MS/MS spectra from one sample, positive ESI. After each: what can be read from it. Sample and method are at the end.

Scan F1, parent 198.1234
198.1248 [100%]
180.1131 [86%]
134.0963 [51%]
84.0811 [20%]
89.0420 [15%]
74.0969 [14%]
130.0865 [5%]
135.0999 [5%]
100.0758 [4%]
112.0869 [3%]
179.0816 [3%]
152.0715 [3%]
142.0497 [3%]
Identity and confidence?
Peaks explained: 180.1131 C9H14N3O+, 130.0865 C6H12NO2+, 100.0758 C5H10NO+, 84.0811 C5H10N+, 74.0969 C4H12N+. Ion C9H16N3O2+, likely [M+H]+ of C9H15N3O2; structure open. (p = 0.80). Elutes at 53 s.
Chance of each structure for C9H15N3O2 [M+H]+: O=C(O)CCCNCCc1cnc[nH]1 (in silico) (0.19); not listed (0.81)

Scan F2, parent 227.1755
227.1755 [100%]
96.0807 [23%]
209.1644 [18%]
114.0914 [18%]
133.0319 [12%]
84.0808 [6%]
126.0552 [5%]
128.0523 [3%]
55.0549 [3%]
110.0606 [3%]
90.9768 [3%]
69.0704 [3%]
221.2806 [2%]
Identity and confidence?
Composition C12H23N2O2+; not identified further. (p = 0.99). Elutes at 53 s.

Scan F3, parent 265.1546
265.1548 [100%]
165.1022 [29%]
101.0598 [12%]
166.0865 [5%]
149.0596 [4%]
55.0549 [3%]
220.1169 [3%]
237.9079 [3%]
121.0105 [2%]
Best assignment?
Composition C14H21N2O3+; not identified further. (p = 0.99). Elutes at 53 s.

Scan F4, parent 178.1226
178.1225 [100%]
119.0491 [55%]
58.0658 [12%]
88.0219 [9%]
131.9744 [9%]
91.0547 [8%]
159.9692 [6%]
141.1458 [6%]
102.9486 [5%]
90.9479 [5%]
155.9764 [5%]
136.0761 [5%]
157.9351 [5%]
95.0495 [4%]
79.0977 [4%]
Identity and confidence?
Main product ions: 136.0761 C8H10NO+, 119.0491 C8H7O+, 91.0547 C7H7+, 58.0658 C3H8N+. Composition C11H16NO+; not identified further. (p = 0.99). Elutes at 53 s.
Chance of each structure for C11H16NO [M]+: (2-formylphenyl)methyl-trimethylazanium, C[N+](C)(C)Cc1ccccc1C=O (0.19); [(E)-2-(4-hydroxyphenyl)ethenyl]-trimethylazanium, C[N+](C)(C)C=Cc1ccc(O)cc1 (0.09); (3-formylphenyl)methyl-trimethylazanium, C[N+](C)(C)Cc1cccc(C=O)c1 (0.05); trimethyl(phenacyl)azanium, C[N+](C)(C)CC(=O)c1ccccc1 (0.04); not listed (0.63)

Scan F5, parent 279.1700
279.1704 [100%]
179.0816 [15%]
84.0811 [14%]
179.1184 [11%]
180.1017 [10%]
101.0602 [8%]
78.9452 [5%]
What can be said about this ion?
Assigned ions: 179.1184 C10H15N2O+, 179.0816 C9H11N2O2+, 84.0811 C5H10N+. Ion formula probably C15H23N2O3+. (p = 0.87). Elutes at 55 s.

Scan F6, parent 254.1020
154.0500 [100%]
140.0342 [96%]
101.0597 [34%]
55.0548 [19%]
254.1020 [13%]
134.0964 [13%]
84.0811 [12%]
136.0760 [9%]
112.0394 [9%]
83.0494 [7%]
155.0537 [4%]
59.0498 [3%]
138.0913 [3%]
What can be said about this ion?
Fragment formulas: 154.0500 C7H8NO3+, 140.0342 C6H6NO3+, 134.0964 C9H12N+, 101.0597 C5H9O2+, 84.0811 C5H10N+, 55.0548 C4H7+. Composition C12H16NO5+; not identified further. (p = 0.99). Elutes at 57 s.

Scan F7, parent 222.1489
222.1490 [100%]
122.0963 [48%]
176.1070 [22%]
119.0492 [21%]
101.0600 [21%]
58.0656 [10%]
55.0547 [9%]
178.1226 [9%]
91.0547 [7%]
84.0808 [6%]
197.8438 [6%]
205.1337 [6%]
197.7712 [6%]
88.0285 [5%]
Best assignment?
Composition C13H20NO2+; not identified further. (p = 0.96). Elutes at 67 s.

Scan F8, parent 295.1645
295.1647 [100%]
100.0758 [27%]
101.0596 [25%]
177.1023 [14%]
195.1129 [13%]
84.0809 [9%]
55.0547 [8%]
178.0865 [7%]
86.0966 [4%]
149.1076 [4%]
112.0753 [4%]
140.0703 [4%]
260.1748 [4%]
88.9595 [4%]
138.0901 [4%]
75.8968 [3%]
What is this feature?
Composition C15H23N2O4+; not identified further. (p = 0.95). Elutes at 67 s.

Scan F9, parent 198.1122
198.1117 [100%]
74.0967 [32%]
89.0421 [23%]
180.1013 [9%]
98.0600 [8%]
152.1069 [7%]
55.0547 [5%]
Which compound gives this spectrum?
Composition C10H16NO3+; not identified further. (p = 1.00). Elutes at 68 s.

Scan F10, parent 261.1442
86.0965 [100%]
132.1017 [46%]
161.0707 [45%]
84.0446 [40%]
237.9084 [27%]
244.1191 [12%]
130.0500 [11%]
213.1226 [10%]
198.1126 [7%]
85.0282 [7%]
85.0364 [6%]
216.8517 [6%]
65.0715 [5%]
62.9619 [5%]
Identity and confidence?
Ion C11H21N2O5+, likely [M+H]+ of C11H20N2O5; structure open. Likely class: Carboxylic acids and derivatives. (p = 0.94). Elutes at 69 s.
Chance of each structure for C11H20N2O5 [M+H]+: gamma-Glutamylleucine, CC(C)CC(NC(=O)CCC(N)C(=O)O)C(=O)O (0.19); gamma-Glu-Ile, CCC(C)C(NC(=O)CCC(N)C(=O)O)C(=O)O (0.11); Glu-Leu, CC(C)CC(NC(=O)C(N)CCC(=O)O)C(=O)O (0.09); not listed (0.61)

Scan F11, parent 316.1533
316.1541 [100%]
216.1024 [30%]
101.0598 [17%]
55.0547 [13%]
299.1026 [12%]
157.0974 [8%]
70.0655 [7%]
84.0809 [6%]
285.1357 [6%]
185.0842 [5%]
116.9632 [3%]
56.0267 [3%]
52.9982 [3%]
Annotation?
Composition C18H22NO4+; not identified further. (p = 0.98). Elutes at 72 s.

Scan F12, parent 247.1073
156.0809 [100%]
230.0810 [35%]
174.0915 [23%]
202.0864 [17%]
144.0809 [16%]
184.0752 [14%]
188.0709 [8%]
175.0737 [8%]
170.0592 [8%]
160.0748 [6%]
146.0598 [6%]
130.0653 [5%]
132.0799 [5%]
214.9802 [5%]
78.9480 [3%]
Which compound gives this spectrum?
Ion C13H15N2O3+, likely [M+H]+ of C13H14N2O3; structure open. (p = 0.98). Elutes at 85 s.
Chance of each structure for C13H14N2O3 [M+H]+: O=C(O)C1Cc2c([nH]c3ccccc23)C(CO)N1 (0.36); N-Acetyltryptophan, CC(=O)NC(Cc1c[nH]c2ccccc12)C(=O)O (0.04); not listed (0.60)

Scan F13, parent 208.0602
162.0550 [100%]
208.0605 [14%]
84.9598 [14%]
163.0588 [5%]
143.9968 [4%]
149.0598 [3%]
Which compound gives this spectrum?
Ion C10H10NO4+, likely [M+H]+ of C10H9NO4; structure open. (p = 0.92). Elutes at 89 s.

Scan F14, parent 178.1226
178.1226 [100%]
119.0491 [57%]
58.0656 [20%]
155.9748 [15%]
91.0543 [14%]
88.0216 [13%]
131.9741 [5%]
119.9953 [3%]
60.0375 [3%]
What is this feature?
Composition C11H16NO+; not identified further. (p = 1.00). Elutes at 109 s.
Chance of each structure for C11H16NO [M]+: trimethyl(phenacyl)azanium, C[N+](C)(C)CC(=O)c1ccccc1 (0.23); (3-formylphenyl)methyl-trimethylazanium, C[N+](C)(C)Cc1cccc(C=O)c1 (0.18); (2-formylphenyl)methyl-trimethylazanium, C[N+](C)(C)Cc1ccccc1C=O (0.17); (4-formylphenyl)methyl-trimethylazanium, C[N+](C)(C)Cc1ccc(C=O)cc1 (0.04); not listed (0.38)

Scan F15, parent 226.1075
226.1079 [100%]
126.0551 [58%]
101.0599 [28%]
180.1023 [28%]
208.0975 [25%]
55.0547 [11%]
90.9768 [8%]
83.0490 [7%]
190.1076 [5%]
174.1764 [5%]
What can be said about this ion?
Assigned ions: 126.0551 C6H8NO2+, 101.0599 C5H9O2+. Ion C11H16NO4+, likely [M+H]+ of C11H15NO4; structure open. (p = 0.90). Elutes at 112 s.
Chance of each structure for C11H15NO4 [M+H]+: 5-(3-hydroxy-2-methyl-4-oxo-1-pyridinyl)pentanoic acid, Cc1c(O)c(=O)ccn1CCCCC(=O)O (0.16); Cc1cc(O)cc(=O)n1CCCCC(=O)O (in silico) (0.06); not listed (0.78)

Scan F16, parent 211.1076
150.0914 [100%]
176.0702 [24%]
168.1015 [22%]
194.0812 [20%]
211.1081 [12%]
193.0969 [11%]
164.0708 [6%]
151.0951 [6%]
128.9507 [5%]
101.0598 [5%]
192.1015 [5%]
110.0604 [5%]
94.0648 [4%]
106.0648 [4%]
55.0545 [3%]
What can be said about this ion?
Fragment formulas: 176.0702 C10H10NO2+, 150.0914 C9H12NO+. Ion C10H15N2O3+, likely [M+H]+ of C10H14N2O3; structure open. (p = 0.97). Elutes at 116 s.
Chance of each structure for C10H14N2O3 [M+H]+: NC(=O)c1ccn(CCCCC(=O)O)c1 (in silico) (0.10); not listed (0.90)

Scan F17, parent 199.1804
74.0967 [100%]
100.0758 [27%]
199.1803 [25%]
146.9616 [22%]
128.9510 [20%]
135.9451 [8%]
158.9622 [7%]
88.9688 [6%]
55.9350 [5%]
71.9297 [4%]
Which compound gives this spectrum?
Ion C11H23N2O+, likely [M+H]+ of C11H22N2O; structure open. (p = 0.98). Elutes at 122 s.
Chance of each structure for C11H22N2O [M+H]+: 3-cyclohexyl-1,1-diethylurea, CCN(CC)C(=O)NC1CCCCC1 (0.18); not listed (0.82)

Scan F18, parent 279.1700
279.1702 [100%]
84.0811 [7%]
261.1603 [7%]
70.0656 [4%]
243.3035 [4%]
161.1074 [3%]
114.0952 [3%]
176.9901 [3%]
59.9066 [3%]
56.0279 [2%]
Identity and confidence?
Composition C15H23N2O3+; not identified further. (p = 0.93). Elutes at 128 s.

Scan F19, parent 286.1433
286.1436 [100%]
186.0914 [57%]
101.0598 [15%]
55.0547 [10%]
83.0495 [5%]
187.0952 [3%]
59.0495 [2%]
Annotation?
Peaks explained: 186.0914 C12H12NO+, 101.0598 C5H9O2+, 83.0495 C5H7O+, 55.0547 C4H7+. Composition C17H20NO3+; not identified further. (p = 1.00). Elutes at 131 s.

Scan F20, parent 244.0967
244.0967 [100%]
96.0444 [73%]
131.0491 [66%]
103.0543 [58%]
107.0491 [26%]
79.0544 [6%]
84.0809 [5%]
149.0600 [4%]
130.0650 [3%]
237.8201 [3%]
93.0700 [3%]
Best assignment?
Assigned ions: 149.0600 C9H9O2+, 131.0491 C9H7O+, 107.0491 C7H7O+, 103.0543 C8H7+, 96.0444 C5H6NO+, 79.0544 C6H7+. Composition C14H14NO3+; not identified further. Likely class: Phenylpropanoic acids. (p = 0.94). Elutes at 131 s.
Chance of each structure for C14H14NO3 [M]+: 2-(3-hydroxypyridin-1-ium-1-yl)-3-phenylpropanoate, O=C(O)C(Cc1ccccc1)[n+]1cccc(O)c1 (0.30); not listed (0.70)

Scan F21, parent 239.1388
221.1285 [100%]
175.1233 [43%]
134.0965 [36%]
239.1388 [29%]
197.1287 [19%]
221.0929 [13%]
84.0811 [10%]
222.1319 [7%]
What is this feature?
Composition C12H19N2O3+; not identified further. (p = 0.99). Elutes at 136 s.

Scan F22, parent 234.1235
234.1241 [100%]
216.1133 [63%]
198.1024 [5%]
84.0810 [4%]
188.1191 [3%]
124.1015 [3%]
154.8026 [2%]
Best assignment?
Ion formula probably C12H16N3O2+. (p = 0.76). Elutes at 136 s.

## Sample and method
Organism: Rattus norvegicus
Acquired on: Q Exactive
Preparation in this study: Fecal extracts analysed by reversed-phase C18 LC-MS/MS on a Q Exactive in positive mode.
Sample: treatment: prebiotic diet; material: feces
Dataset: ONR Primary - Rat - fecal
MassIVE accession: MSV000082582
